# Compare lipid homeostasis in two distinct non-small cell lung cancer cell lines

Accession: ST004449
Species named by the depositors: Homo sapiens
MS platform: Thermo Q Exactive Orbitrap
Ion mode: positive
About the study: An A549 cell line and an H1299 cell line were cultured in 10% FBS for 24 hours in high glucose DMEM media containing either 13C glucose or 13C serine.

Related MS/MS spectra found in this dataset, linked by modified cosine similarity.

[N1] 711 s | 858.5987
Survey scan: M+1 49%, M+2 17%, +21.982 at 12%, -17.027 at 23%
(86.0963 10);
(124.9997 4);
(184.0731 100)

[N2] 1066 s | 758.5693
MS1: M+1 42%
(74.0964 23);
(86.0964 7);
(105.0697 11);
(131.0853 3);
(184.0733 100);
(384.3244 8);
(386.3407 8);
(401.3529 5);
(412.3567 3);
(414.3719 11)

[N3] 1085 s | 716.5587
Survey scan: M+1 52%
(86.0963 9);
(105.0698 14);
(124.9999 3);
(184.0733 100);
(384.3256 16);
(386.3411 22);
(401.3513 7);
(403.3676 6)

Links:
N2 vs N3: delta m/z 42.0106, +C2H2O
N1 vs N2: delta m/z 100.0294, +C8H4

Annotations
N3: Fragments: 386.3411 C26H44NO+, 184.0733 C5H15NO4P+. Level 3: PC O-32:2 | C40H78NO7P | [M+H]+.
N2: Fragments are those of a phosphatidylcholine. Mass fits PC 34:2, C42H80NO8P, as [M+H]+.
N1: Lipid: PC 42:8 (C50H84NO8P, [M+H]+).
